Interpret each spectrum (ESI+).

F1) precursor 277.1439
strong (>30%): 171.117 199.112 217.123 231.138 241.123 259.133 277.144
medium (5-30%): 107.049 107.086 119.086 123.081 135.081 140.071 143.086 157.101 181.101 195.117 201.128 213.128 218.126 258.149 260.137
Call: Ion formula C16H21O4+; adduct and structure open. Retention time: 280 s.
Fragment ions: m/z 107.049 C7H7O+ (loss of C9H14O3); m/z 107.086 C8H11+ (loss of C8H10O4); m/z 119.086 C9H11+ (loss of C7H10O4); m/z 123.081 C8H11O+ (loss of C8H10O3); m/z 135.081 C9H11O+ (loss of C7H10O3); m/z 143.086 C11H11+ (loss of C5H10O4); m/z 157.101 C12H13+ (loss of C4H8O4); m/z 171.117 C13H15+ (loss of C3H6O4); m/z 181.101 C14H13+ (loss of C2H8O4); m/z 195.117 C15H15+ (loss of CH6O4); m/z 199.112 C14H15O+ (loss of C2H6O3); m/z 201.128 C14H17O+ (loss of C2H4O3); m/z 213.128 C15H17O+ (loss of CH2O2 + H2O); m/z 217.123 C14H17O2+ (loss of C2H4O2); m/z 231.138 C15H19O2+ (loss of CH2O2); m/z 241.123 C16H17O2+ (loss of 2 H2O); m/z 259.133 C16H19O3+ (loss of H2O); m/z 277.144 C16H21O4+ (precursor)

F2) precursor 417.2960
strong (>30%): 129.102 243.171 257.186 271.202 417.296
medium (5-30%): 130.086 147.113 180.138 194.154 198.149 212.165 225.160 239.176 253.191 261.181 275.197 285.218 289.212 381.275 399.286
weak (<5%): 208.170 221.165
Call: Ion formula C21H41N2O6+; adduct and structure open. Likely class: Carboxylic acids and derivatives. Retention time: 272 s.
Fragment ions: m/z 129.102 C6H13N2O+; m/z 130.086 C6H12NO2+; m/z 147.113 C6H15N2O2+; m/z 180.138 C11H18NO+; m/z 194.154 C12H20NO+; m/z 198.149 C11H20NO2+; m/z 208.170 C13H22NO+; m/z 212.165 C12H22NO2+; m/z 221.165 C13H21N2O+ (loss of C8H20O5); m/z 225.160 C12H21N2O2+ (loss of C9H20O4); m/z 239.176 C13H23N2O2+ (loss of C8H18O4); m/z 243.171 C12H23N2O3+ (loss of C9H18O3); m/z 253.191 C14H25N2O2+ (loss of C7H16O4); m/z 257.186 C13H25N2O3+ (loss of C8H16O3); m/z 261.181 C12H25N2O4+ (loss of C9H16O2); m/z 271.202 C14H27N2O3+ (loss of C7H14O3); m/z 275.197 C13H27N2O4+ (loss of C8H14O2); m/z 285.218 C15H29N2O3+ (loss of C6H12O3); m/z 289.212 C14H29N2O4+ (loss of C7H12O2); m/z 381.275 C21H37N2O4+ (loss of 2 H2O); m/z 399.286 C21H39N2O5+ (loss of H2O); m/z 417.296 C21H41N2O6+ (precursor)

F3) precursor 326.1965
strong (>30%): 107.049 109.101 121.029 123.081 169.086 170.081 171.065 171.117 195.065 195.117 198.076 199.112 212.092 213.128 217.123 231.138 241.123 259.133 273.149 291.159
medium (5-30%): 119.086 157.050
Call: Ion formula C17H28NO5+; adduct and structure open. Retention time: 280 s.
Fragment ions: m/z 107.049 C7H7O+; m/z 109.101 C8H13+; m/z 119.086 C9H11+; m/z 121.029 C7H5O2+; m/z 123.081 C8H11O+; m/z 157.050 C7H9O4+ (loss of C10H19NO); m/z 169.086 C9H13O3+ (loss of C8H15NO2); m/z 170.081 C8H12NO3+ (loss of C9H16O2); m/z 171.065 C8H11O4+ (loss of C9H17NO); m/z 171.117 C13H15+ (loss of C4H13NO5); m/z 195.065 C10H11O4+ (loss of C7H17NO); m/z 195.117 C15H15+ (loss of C2H13NO5); m/z 198.076 C9H12NO4+ (loss of C8H16O); m/z 199.112 C14H15O+ (loss of C3H13NO4); m/z 212.092 C10H14NO4+ (loss of C7H14O); m/z 213.128 C15H17O+ (loss of C2H11NO4); m/z 217.123 C14H17O2+ (loss of C3H11NO3); m/z 231.138 C15H19O2+ (loss of C2H9NO3); m/z 241.123 C16H17O2+ (loss of CH11NO3); m/z 259.133 C16H19O3+ (loss of CH9NO2); m/z 273.149 C17H21O3+ (loss of 2 H2O + NH3); m/z 291.159 C17H23O4+ (loss of H2O + NH3)

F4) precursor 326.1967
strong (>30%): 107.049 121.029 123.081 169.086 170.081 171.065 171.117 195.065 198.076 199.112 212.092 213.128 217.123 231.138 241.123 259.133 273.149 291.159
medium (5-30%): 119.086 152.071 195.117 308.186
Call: Ion formula C17H28NO5+; adduct and structure open. Retention time: 274 s.
Fragment ions: m/z 107.049 C7H7O+; m/z 119.086 C9H11+; m/z 121.029 C7H5O2+; m/z 123.081 C8H11O+; m/z 152.071 C8H10NO2+ (loss of C9H18O3); m/z 169.086 C9H13O3+ (loss of C8H15NO2); m/z 170.081 C8H12NO3+ (loss of C9H16O2); m/z 171.065 C8H11O4+ (loss of C9H17NO); m/z 171.117 C13H15+ (loss of C4H13NO5); m/z 195.065 C10H11O4+ (loss of C7H17NO); m/z 195.117 C15H15+ (loss of C2H13NO5); m/z 198.076 C9H12NO4+ (loss of C8H16O); m/z 199.112 C14H15O+ (loss of C3H13NO4); m/z 212.092 C10H14NO4+ (loss of C7H14O); m/z 213.128 C15H17O+ (loss of C2H11NO4); m/z 217.123 C14H17O2+ (loss of C3H11NO3); m/z 231.138 C15H19O2+ (loss of C2H9NO3); m/z 241.123 C16H17O2+ (loss of CH11NO3); m/z 259.133 C16H19O3+ (loss of CH9NO2); m/z 273.149 C17H21O3+ (loss of 2 H2O + NH3); m/z 291.159 C17H23O4+ (loss of H2O + NH3); m/z 308.186 C17H26NO4+ (loss of H2O)

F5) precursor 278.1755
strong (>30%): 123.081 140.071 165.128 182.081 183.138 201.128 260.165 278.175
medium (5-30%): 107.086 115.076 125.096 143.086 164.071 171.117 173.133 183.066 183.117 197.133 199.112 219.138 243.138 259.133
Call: C16H24NO3+; most likely C16H23NO3 as [M+H]+. No structure assigned. Retention time: 282 s.
Fragment ions: m/z 107.086 C8H11+ (loss of C8H13NO3); m/z 115.076 C6H11O2+ (loss of C10H13NO); m/z 123.081 C8H11O+ (loss of C8H13NO2); m/z 125.096 C8H13O+ (loss of C8H11NO2); m/z 140.071 C7H10NO2+ (loss of C9H14O); m/z 143.086 C11H11+ (loss of C5H13NO3); m/z 164.071 C9H10NO2+ (loss of C7H14O); m/z 165.128 C11H17O+ (loss of C5H7NO2); m/z 171.117 C13H15+ (loss of C3H9NO3); m/z 173.133 C13H17+ (loss of C3H7NO3); m/z 182.081 C9H12NO3+ (loss of C7H12); m/z 183.117 C14H15+ (loss of C2H9NO3); m/z 183.138 C11H19O2+ (loss of C5H5NO); m/z 197.133 C15H17+ (loss of CH7NO3); m/z 199.112 C14H15O+ (loss of C2H9NO2); m/z 201.128 C14H17O+ (loss of C2H7NO2); m/z 219.138 C14H19O2+ (loss of C2H5NO); m/z 243.138 C16H19O2+ (loss of H2O + NH3); m/z 260.165 C16H22NO2+ (loss of H2O); m/z 278.175 C16H24NO3+ (precursor)
Ranked candidates for C16H23NO3 [M+H]+: C=CC(C)=CC(C)C(=O)C=CCC1CC(=O)NC(O)C1 (in silico) (0.13); something else (0.87)

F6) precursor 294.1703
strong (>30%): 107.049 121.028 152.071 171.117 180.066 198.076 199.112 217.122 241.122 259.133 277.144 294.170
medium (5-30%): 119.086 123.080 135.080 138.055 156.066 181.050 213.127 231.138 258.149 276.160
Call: Ion formula C16H24NO4+; adduct and structure open. Retention time: 273 s.
Fragment ions: m/z 107.049 C7H7O+ (loss of C9H17NO3); m/z 119.086 C9H11+ (loss of C7H13NO4); m/z 121.028 C7H5O2+ (loss of C9H19NO2); m/z 123.080 C8H11O+ (loss of C8H13NO3); m/z 135.080 C9H11O+ (loss of C7H13NO3); m/z 138.055 C7H8NO2+ (loss of C9H16O2); m/z 152.071 C8H10NO2+ (loss of C8H14O2); m/z 156.066 C7H10NO3+ (loss of C9H14O); m/z 171.117 C13H15+ (loss of C3H9NO4); m/z 180.066 C9H10NO3+ (loss of C7H14O); m/z 181.050 C9H9O4+ (loss of C7H15N); m/z 198.076 C9H12NO4+ (loss of C7H12); m/z 199.112 C14H15O+ (loss of C2H9NO3); m/z 213.127 C15H17O+ (loss of CH7NO3); m/z 217.122 C14H17O2+ (loss of C2H7NO2); m/z 231.138 C15H19O2+ (loss of CH5NO2); m/z 241.122 C16H17O2+ (loss of 2 H2O + NH3); m/z 258.149 C16H20NO2+ (loss of 2 H2O); m/z 259.133 C16H19O3+ (loss of H2O + NH3); m/z 276.160 C16H22NO3+ (loss of H2O); m/z 277.144 C16H21O4+ (loss of NH3); m/z 294.170 C16H24NO4+ (precursor)

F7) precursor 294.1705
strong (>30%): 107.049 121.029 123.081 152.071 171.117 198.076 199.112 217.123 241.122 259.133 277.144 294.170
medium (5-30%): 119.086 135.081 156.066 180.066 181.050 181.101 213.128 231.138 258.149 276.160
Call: Ion formula C16H24NO4+; adduct and structure open. Retention time: 284 s.
Fragment ions: m/z 107.049 C7H7O+ (loss of C9H17NO3); m/z 119.086 C9H11+ (loss of C7H13NO4); m/z 121.029 C7H5O2+ (loss of C9H19NO2); m/z 123.081 C8H11O+ (loss of C8H13NO3); m/z 135.081 C9H11O+ (loss of C7H13NO3); m/z 152.071 C8H10NO2+ (loss of C8H14O2); m/z 156.066 C7H10NO3+ (loss of C9H14O); m/z 171.117 C13H15+ (loss of C3H9NO4); m/z 180.066 C9H10NO3+ (loss of C7H14O); m/z 181.050 C9H9O4+ (loss of C7H15N); m/z 181.101 C14H13+ (loss of C2H11NO4); m/z 198.076 C9H12NO4+ (loss of C7H12); m/z 199.112 C14H15O+ (loss of C2H9NO3); m/z 213.128 C15H17O+ (loss of CH7NO3); m/z 217.123 C14H17O2+ (loss of C2H7NO2); m/z 231.138 C15H19O2+ (loss of CH5NO2); m/z 241.122 C16H17O2+ (loss of 2 H2O + NH3); m/z 258.149 C16H20NO2+ (loss of 2 H2O); m/z 259.133 C16H19O3+ (loss of H2O + NH3); m/z 276.160 C16H22NO3+ (loss of H2O); m/z 277.144 C16H21O4+ (loss of NH3); m/z 294.170 C16H24NO4+ (precursor)

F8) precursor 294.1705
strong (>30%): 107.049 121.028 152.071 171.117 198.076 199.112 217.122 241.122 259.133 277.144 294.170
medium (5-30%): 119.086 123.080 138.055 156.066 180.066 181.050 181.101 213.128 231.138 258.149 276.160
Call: Ion formula C16H24NO4+; adduct and structure open. Retention time: 279 s.
Fragment ions: m/z 107.049 C7H7O+ (loss of C9H17NO3); m/z 119.086 C9H11+ (loss of C7H13NO4); m/z 121.028 C7H5O2+ (loss of C9H19NO2); m/z 123.080 C8H11O+ (loss of C8H13NO3); m/z 138.055 C7H8NO2+ (loss of C9H16O2); m/z 152.071 C8H10NO2+ (loss of C8H14O2); m/z 156.066 C7H10NO3+ (loss of C9H14O); m/z 171.117 C13H15+ (loss of C3H9NO4); m/z 180.066 C9H10NO3+ (loss of C7H14O); m/z 181.050 C9H9O4+ (loss of C7H15N); m/z 181.101 C14H13+ (loss of C2H11NO4); m/z 198.076 C9H12NO4+ (loss of C7H12); m/z 199.112 C14H15O+ (loss of C2H9NO3); m/z 213.128 C15H17O+ (loss of CH7NO3); m/z 217.122 C14H17O2+ (loss of C2H7NO2); m/z 231.138 C15H19O2+ (loss of CH5NO2); m/z 241.122 C16H17O2+ (loss of 2 H2O + NH3); m/z 258.149 C16H20NO2+ (loss of 2 H2O); m/z 259.133 C16H19O3+ (loss of H2O + NH3); m/z 276.160 C16H22NO3+ (loss of H2O); m/z 277.144 C16H21O4+ (loss of NH3); m/z 294.170 C16H24NO4+ (precursor)

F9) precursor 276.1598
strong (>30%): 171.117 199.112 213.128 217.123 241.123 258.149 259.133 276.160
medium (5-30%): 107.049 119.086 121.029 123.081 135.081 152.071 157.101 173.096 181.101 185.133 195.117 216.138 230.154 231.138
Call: Ion formula C16H22NO3+; adduct and structure open. Retention time: 275 s.
Fragment ions: m/z 107.049 C7H7O+ (loss of C9H15NO2); m/z 119.086 C9H11+ (loss of C7H11NO3); m/z 121.029 C7H5O2+ (loss of C9H17NO); m/z 123.081 C8H11O+ (loss of C8H11NO2); m/z 135.081 C9H11O+ (loss of C7H11NO2); m/z 152.071 C8H10NO2+ (loss of C8H12O); m/z 157.101 C12H13+ (loss of C4H9NO3); m/z 171.117 C13H15+ (loss of C3H7NO3); m/z 173.096 C12H13O+ (loss of C4H9NO2); m/z 181.101 C14H13+ (loss of C2H9NO3); m/z 185.133 C14H17+ (loss of C2H5NO3); m/z 195.117 C15H15+ (loss of CH7NO3); m/z 199.112 C14H15O+ (loss of C2H7NO2); m/z 213.128 C15H17O+ (loss of CH5NO2); m/z 216.138 C14H18NO+ (loss of C2H4O2); m/z 217.123 C14H17O2+ (loss of C2H5NO); m/z 230.154 C15H20NO+ (loss of CH2O2); m/z 231.138 C15H19O2+ (loss of CH3NO); m/z 241.123 C16H17O2+ (loss of H2O + NH3); m/z 258.149 C16H20NO2+ (loss of H2O); m/z 259.133 C16H19O3+ (loss of NH3); m/z 276.160 C16H22NO3+ (precursor)

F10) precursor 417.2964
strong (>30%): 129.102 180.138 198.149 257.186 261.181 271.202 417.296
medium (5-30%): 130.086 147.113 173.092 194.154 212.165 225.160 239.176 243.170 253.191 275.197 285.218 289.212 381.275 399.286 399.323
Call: C21H41N2O6+; most likely C21H40N2O6 as [M+H]+. No structure assigned. Likely class: Carboxylic acids and derivatives. Retention time: 277 s.
Fragment ions: m/z 129.102 C6H13N2O+; m/z 130.086 C6H12NO2+; m/z 147.113 C6H15N2O2+; m/z 173.092 C7H13N2O3+; m/z 180.138 C11H18NO+; m/z 194.154 C12H20NO+; m/z 198.149 C11H20NO2+; m/z 212.165 C12H22NO2+; m/z 225.160 C12H21N2O2+ (loss of C9H20O4); m/z 239.176 C13H23N2O2+ (loss of C8H18O4); m/z 243.170 C12H23N2O3+ (loss of C9H18O3); m/z 253.191 C14H25N2O2+ (loss of C7H16O4); m/z 257.186 C13H25N2O3+ (loss of C8H16O3); m/z 261.181 C12H25N2O4+ (loss of C9H16O2); m/z 271.202 C14H27N2O3+ (loss of C7H14O3); m/z 275.197 C13H27N2O4+ (loss of C8H14O2); m/z 285.218 C15H29N2O3+ (loss of C6H12O3); m/z 289.212 C14H29N2O4+ (loss of C7H12O2); m/z 381.275 C21H37N2O4+ (loss of 2 H2O); m/z 399.286 C21H39N2O5+ (loss of H2O); m/z 417.296 C21H41N2O6+ (precursor)

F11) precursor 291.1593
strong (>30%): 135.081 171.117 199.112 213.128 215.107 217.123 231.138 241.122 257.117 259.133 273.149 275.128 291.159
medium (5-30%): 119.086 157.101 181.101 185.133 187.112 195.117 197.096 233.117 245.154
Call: Ion formula C17H23O4+; adduct and structure open. Retention time: 269 s.
Fragment ions: m/z 119.086 C9H11+ (loss of C8H12O4); m/z 135.081 C9H11O+ (loss of C8H12O3); m/z 157.101 C12H13+ (loss of C5H10O4); m/z 171.117 C13H15+ (loss of C4H8O4); m/z 181.101 C14H13+ (loss of C3H10O4); m/z 185.133 C14H17+ (loss of C3H6O4); m/z 187.112 C13H15O+ (loss of C4H8O3); m/z 195.117 C15H15+ (loss of C2H8O4); m/z 197.096 C14H13O+ (loss of C3H10O3); m/z 199.112 C14H15O+ (loss of C3H8O3); m/z 213.128 C15H17O+ (loss of C2H6O3); m/z 215.107 C14H15O2+ (loss of C3H8O2); m/z 217.123 C14H17O2+ (loss of C3H6O2); m/z 231.138 C15H19O2+ (loss of C2H4O2); m/z 233.117 C14H17O3+ (loss of C3H6O); m/z 241.122 C16H17O2+ (loss of CH6O2); m/z 245.154 C16H21O2+ (loss of CH2O2); m/z 257.117 C16H17O3+ (loss of CH6O); m/z 259.133 C16H19O3+ (loss of CH4O); m/z 273.149 C17H21O3+ (loss of H2O); m/z 275.128 C16H19O4+ (loss of CH4); m/z 291.159 C17H23O4+ (precursor)

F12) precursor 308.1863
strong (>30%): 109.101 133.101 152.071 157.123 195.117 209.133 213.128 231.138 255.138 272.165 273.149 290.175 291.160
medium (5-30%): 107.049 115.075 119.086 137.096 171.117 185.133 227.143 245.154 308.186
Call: Ion formula C17H26NO4+; adduct and structure open. Retention time: 284 s.
Fragment ions: m/z 107.049 C7H7O+; m/z 109.101 C8H13+ (loss of C9H13NO4); m/z 115.075 C6H11O2+ (loss of C11H15NO2); m/z 119.086 C9H11+ (loss of C8H15NO4); m/z 133.101 C10H13+ (loss of C7H13NO4); m/z 137.096 C9H13O+ (loss of C8H13NO3); m/z 152.071 C8H10NO2+ (loss of C9H16O2); m/z 157.123 C9H17O2+ (loss of C8H9NO2); m/z 171.117 C13H15+ (loss of C4H11NO4); m/z 185.133 C14H17+ (loss of C3H9NO4); m/z 195.117 C15H15+ (loss of C2H11NO4); m/z 209.133 C16H17+ (loss of CH9NO4); m/z 213.128 C15H17O+ (loss of C2H9NO3); m/z 227.143 C16H19O+ (loss of CH7NO3); m/z 231.138 C15H19O2+ (loss of C2H7NO2); m/z 245.154 C16H21O2+ (loss of CH5NO2); m/z 255.138 C17H19O2+ (loss of 2 H2O + NH3); m/z 272.165 C17H22NO2+ (loss of 2 H2O); m/z 273.149 C17H21O3+ (loss of H2O + NH3); m/z 290.175 C17H24NO3+ (loss of H2O); m/z 291.160 C17H23O4+ (loss of NH3); m/z 308.186 C17H26NO4+ (precursor)

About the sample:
Sample origin: Streptomyces sp.
Mass spectrometer: Q Exactive
Sample metadata: medium: ISP-2 agar; method: C18 reversed phase, positive mode DDA, Q Exactive; time: 14 days; extract: methanol; material: culture extract
Title: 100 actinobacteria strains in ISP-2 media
